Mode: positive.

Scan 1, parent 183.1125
72.937=77
90.948=34
96.044=37
98.060=89 [C5H8NO+ loss of C4H7NO]
100.076=530 [C5H10NO+ loss of C4H5NO]
105.033=31
113.964=282
123.092=205 [C7H11N2+ loss of C2H4O2]
124.075=1000 [C7H10NO+ loss of C2H5NO]
131.974=142
141.102=228 [C7H13N2O+ loss of C2H2O]
141.958=81
159.968=118
183.113=294 [precursor]
Result: The ion is C9H15N2O2+. Elutes at 435 s.
Possible structures for C9H14N2O2 [M+H]+ (probability): CC(=O)NCCCN1CC=CC1=O (in silico) 0.09 | CC#CC(=O)NCCCNC(C)=O (in silico) 0.04 | none of these 0.87

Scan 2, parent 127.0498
53.039=17
53.939=41
54.034=12 [C3H4N+ loss of C2H3NO2]
55.018=26
56.050=22 [C3H6N+ loss of C2HNO2]
57.935=20
67.935=13
71.049=34
81.033=26
82.029=16 [C4H4NO+ loss of CH3NO]
84.044=70 [C4H6NO+ loss of HNCO]
85.076=11
86.973=10
99.044=31
109.028=22
109.039=60 [C5H5N2O+ loss of H2O]
110.023=237 [C5H4NO2+ loss of NH3]
116.972=20
127.050=1000 [precursor]
Result: Formula C5H6N2O2, ion [M+H]+. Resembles Thymine (Cc1cnc(O)nc1O) but not peak for peak; possibly an isomer. Elutes at 431 s.

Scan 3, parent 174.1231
57.045=92 [C2H5N2+ loss of C5H11NO2]
71.060=103 [C3H7N2+ loss of C4H9NO2]
86.060=15 [C4H8NO+ loss of C3H8N2O]
87.044=121 [C4H7O2+ loss of C3H9N3]
88.087=12 [C3H10N3+ loss of C4H6O2]
90.948=11
104.070=87 [C4H10NO2+ loss of C3H6N2]
125.071=18 [C6H9N2O+ loss of CH7NO]
128.107=8
143.081=51 [C6H11N2O2+ loss of CH5N]
174.123=1000 [precursor]
Result: C7H16N3O2+; most likely C7H15N3O2 as [M+H]+. No structure assigned. Elutes at 423 s.
Possible structures for C7H15N3O2 [M+H]+ (probability): CN=C(NC)NCCCC(=O)O (in silico) 0.21 | none of these 0.79

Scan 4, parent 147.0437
55.935=103
88.968=83
91.054=148 [C7H7+ loss of C2O2]
103.054=77 [C8H7+ loss of CO2]
119.049=1000 [C8H7O+ loss of CO]
123.965=41
128.951=528
147.044=360 [precursor]
Result: The ion is C9H7O2+. Elutes at 287 s.

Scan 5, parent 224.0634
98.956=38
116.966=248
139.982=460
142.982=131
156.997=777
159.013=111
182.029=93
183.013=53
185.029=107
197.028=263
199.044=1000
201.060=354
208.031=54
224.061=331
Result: No annotation. Elutes at 326 s.

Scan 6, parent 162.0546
91.054=33
106.065=1000 [C7H8N+ loss of C2O2]
134.060=875 [C8H8NO+ loss of CO]
162.055=883 [precursor]
Result: The ion is C9H8NO2+. Elutes at 427 s.

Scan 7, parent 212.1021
86.096=117 [C5H12N+ loss of C4H2N2O3]
95.024=129 [C4H3N2O+ loss of C5H11NO2]
96.044=149 [C5H6NO+ loss of C4H8N2O2]
97.028=113 [C5H5O2+ loss of C4H9N3O]
106.947=60
113.034=750 [C4H5N2O2+ loss of C5H9NO]
125.023=85 [C6H5O3+ loss of C3H9N3]
125.071=114 [C6H9N2O+ loss of C3H5NO2]
138.066=337 [C6H8N3O+ loss of C3H6O2]
151.952=73
153.066=65 [C7H9N2O2+ loss of C2H5NO]
166.061=176 [C7H8N3O2+ loss of C2H6O]
195.076=1000 [C9H11N2O3+ loss of NH3]
212.102=399 [precursor]
Result: C9H14N3O3+; most likely C9H13N3O3 as [M+H]+. No structure assigned. Elutes at 425 s.

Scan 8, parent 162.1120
54.050=33
55.055=43 [C4H7+ loss of C3H9NO3]
55.935=67
72.081=1000 [C4H10N+ loss of C3H6O3]
73.029=62 [C3H5O2+ loss of C4H11NO]
90.947=47
103.039=47 [C4H7O3+ loss of C3H9N]
107.950=58
108.958=44
114.956=74
115.964=82
116.964=48
116.972=131
117.979=198
132.967=79
134.060=63
162.112=416 [precursor]
Result: The ion is C7H16NO3+. Elutes at 395 s.

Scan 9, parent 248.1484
60.081=93 [C3H10N+ loss of C8H12O5]
74.088=19
85.028=482 [C4H5O2+ loss of C7H17NO3]
87.044=49 [C4H7O2+ loss of C7H15NO3]
103.039=101 [C4H7O3+ loss of C7H15NO2]
122.059=21
145.049=55 [C6H9O4+ loss of C5H13NO]
175.893=19
189.076=197 [C8H13O5+ loss of C3H9N]
248.149=1000 [precursor]
Result: CAR 4:0;O, C11H21NO5, [M+H]+; acylcarnitine by its class-specific fragments. Elutes at 286 s.

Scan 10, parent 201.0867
52.973=31
57.070=36
83.057=31
84.044=690 [C4H6NO+ loss of C4H7NO3]
90.055=1000 [C3H8NO2+ loss of C5H5NO2]
116.966=149
121.065=87
141.959=91
155.081=258 [C7H11N2O2+ loss of CH2O2]
155.975=61
159.969=92
176.216=35
177.956=68
183.076=47 [C8H11N2O3+ loss of H2O]
197.900=41
201.087=162 [precursor]
Result: The ion is C8H13N2O4+. Class: Carboxylic acids and derivatives. Elutes at 365 s.

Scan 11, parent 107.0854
52.957=43
52.960=39
68.952=53
79.054=395 [C6H7+ loss of C2H4]
88.953=75
91.054=649 [C7H7+ loss of CH4]
95.049=50
97.007=354
105.070=365
107.085=1000 [precursor]
Result: The ion is C8H11+. Elutes at 399 s.
Possible structures for C8H12O [M+H-H2O]+ (probability): 2,5-dimethylcyclohexa-2,4-dien-1-ol, CC1=CC=C(C)C(O)C1 0.07 | 1,5-dimethylcyclohexa-2,4-dien-1-ol, CC1=CC=CC(C)(O)C1 0.06 | 1,4-dimethylcyclohexa-2,4-dien-1-ol, CC1=CCC(C)(O)C=C1 0.05 | none of these 0.82

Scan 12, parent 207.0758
74.024=48 [C2H4NO2+ loss of C8H7NO]
106.065=143 [C7H8N+ loss of C3H3NO3]
119.060=299 [C7H7N2+ loss of C3H4O3]
120.044=45 [C7H6NO+ loss of C3H5NO2]
134.060=1000 [C8H8NO+ loss of C2H3NO2]
146.060=54 [C9H8NO+ loss of CH3NO2]
147.055=51 [C8H7N2O+ loss of C2H4O2]
161.003=33
161.071=470 [C9H9N2O+ loss of CH2O2]
190.050=63 [C10H8NO3+ loss of NH3]
207.076=161 [precursor]
Result: C10H11N2O3+; most likely C10H10N2O3 as [M+H]+. No structure assigned. Elutes at 426 s.
Possible structures for C10H10N2O3 [M+H]+ (probability): 2-amino-3-(2,1-benzoxazol-3-yl)propanoic acid, NC(Cc1onc2ccccc12)C(=O)O 0.50 | none of these 0.50

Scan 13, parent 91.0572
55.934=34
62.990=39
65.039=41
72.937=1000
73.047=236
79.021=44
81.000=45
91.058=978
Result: No confident match or formula. Elutes at 357 s.

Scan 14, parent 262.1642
59.049=13
60.081=76 [C3H10N+]
85.028=394 [C4H5O2+ loss of C8H19NO3]
144.102=22 [C7H14NO2+ loss of C5H10O3]
145.049=219 [C6H9O4+ loss of C6H15NO]
185.080=41 [C9H13O4+ loss of C3H11NO]
262.164=1000 [precursor]
Result: Fragments are those of a acylcarnitine. Mass fits CAR 5:0;O, C12H23NO5, as [M+H]+. Elutes at 431 s.

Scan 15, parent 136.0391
53.039=54 [C4H5+ loss of C3HNO2]
55.935=199
72.937=72
76.933=133
80.049=94 [C5H6N+ loss of C2O2]
83.013=80 [C4H3O2+ loss of C3H3N]
89.940=33
90.010=83
90.948=98
91.054=201
92.049=1000 [C6H6N+ loss of CO2]
94.944=103
95.012=104 [C5H3O2+ loss of C2H3N]
107.950=44
108.044=410 [C6H6NO+ loss of CO]
110.060=74
117.959=156
118.005=44
118.989=74
119.049=124
125.961=74
136.039=193 [precursor]
Result: The ion is C7H6NO2+. Elutes at 425 s.
Possible structures for C7H5NO2 [M+H]+ (probability): 1H-pyrano[3,2-b]pyrrol-5-one, O=c1ccc2[nH]ccc2o1 0.13 | 2H-pyrano[3,4-c]pyrrol-4-one, O=c1occc2c[nH]cc12 0.07 | O=c1ccc2c[nH]cc2o1 (in silico) 0.06 | 1H-pyrano[4,3-b]pyrrol-4-one, O=c1occc2[nH]ccc12 0.05 | none of these 0.69

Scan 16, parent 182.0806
55.935=49
105.935=53
116.966=78
119.049=140 [C8H7O+ loss of CH5NO2]
123.044=291 [C7H7O2+ loss of C2H5NO]
123.945=42
136.076=996 [C8H10NO+ loss of CH2O2]
139.982=159
147.043=148 [C9H7O2+ loss of H2O + NH3]
153.955=36
154.086=51
156.997=44
163.940=152
164.070=34
165.054=532 [C9H9O3+ loss of NH3]
182.079=1000 [precursor]
Result: [M+H]+ of C9H11NO3. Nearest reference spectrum Tyrosine, NC(Cc1ccc(O)cc1)C(=O)O; the fit is partial, so an isomer is as likely. Elutes at 425 s.

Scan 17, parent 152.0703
55.054=23
59.073=31
92.900=67
107.960=108
110.060=585 [C6H8NO+ loss of C2H2O]
115.958=24
124.076=42 [C7H10NO+ loss of CO]
133.927=43
134.060=41 [C8H8NO+ loss of H2O]
152.071=1000 [precursor]
Result: The ion is C8H10NO2+. Elutes at 306 s.

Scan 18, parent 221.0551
124.039=35
129.045=99 [C8H5N2+ loss of C2H4O4]
132.044=120 [C8H6NO+ loss of C2H3NO3]
136.039=99 [C7H6NO2+ loss of C3H3NO2]
147.055=149 [C8H7N2O+ loss of C2H2O3]
148.039=154 [C8H6NO2+ loss of C2H3NO2]
157.039=252 [C9H5N2O+ loss of CH2O2 + H2O]
158.047=44
160.039=85 [C9H6NO2+ loss of CH3NO2]
160.063=66
175.050=721 [C9H7N2O2+ loss of CH2O2]
175.086=51
176.033=56 [C9H6NO3+ loss of CH3NO]
177.065=44 [C9H9N2O2+ loss of CO2]
178.050=908 [C9H8NO3+ loss of HNCO]
179.045=135 [C8H7N2O3+ loss of C2H2O]
186.042=232 [C10H6N2O2+•]
191.057=160
203.045=115 [C10H7N2O3+ loss of H2O]
204.053=46
221.055=1000 [precursor]
Result: C10H9N2O4+; most likely C10H8N2O4 as [M+H]+. No structure assigned. Elutes at 429 s.
Possible structures for C10H8N2O4 [M+H]+ (probability): ON=Cc1ccc(-c2ccc(C=NO)o2)o1 0.08 | N,8-dihydroxy-4-oxo-1H-quinoline-2-carboxamide, O=C(NO)c1cc(=O)c2cccc(O)c2[nH]1 0.03 | none of these 0.89

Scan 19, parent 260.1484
60.081=99 [C3H10N+]
85.028=332 [C4H5O2+ loss of C8H17NO3]
99.044=314 [C5H7O2+ loss of C7H15NO3]
117.054=67 [C5H9O3+ loss of C7H13NO2]
144.102=22 [C7H14NO2+ loss of C5H8O3]
201.075=168 [C9H13O5+ loss of C3H9N]
260.149=1000 [precursor]
Result: [M+H]+ of CAR 5:1;O, C12H21NO5 (rule-based lipid annotation). Elutes at 428 s.

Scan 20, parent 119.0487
56.942=48
59.930=481
65.039=41 [C5H5+ loss of C3H2O]
72.937=95
73.084=45
76.039=55
90.948=157
91.054=1000 [C7H7+ loss of CO]
100.956=37
108.958=51
116.966=57
119.049=442 [precursor]
Result: The ion is C8H7O+. Elutes at 299 s.
Possible structures for C8H8O2 [M+H-H2O]+ (probability): Phenylacetic acid, O=C(O)Cc1ccccc1 0.30 | none of these 0.70

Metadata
Source: Homo sapiens
Material: serum
Method: LC-MS/MS positive, data-dependent MS2 setting IE2
Project: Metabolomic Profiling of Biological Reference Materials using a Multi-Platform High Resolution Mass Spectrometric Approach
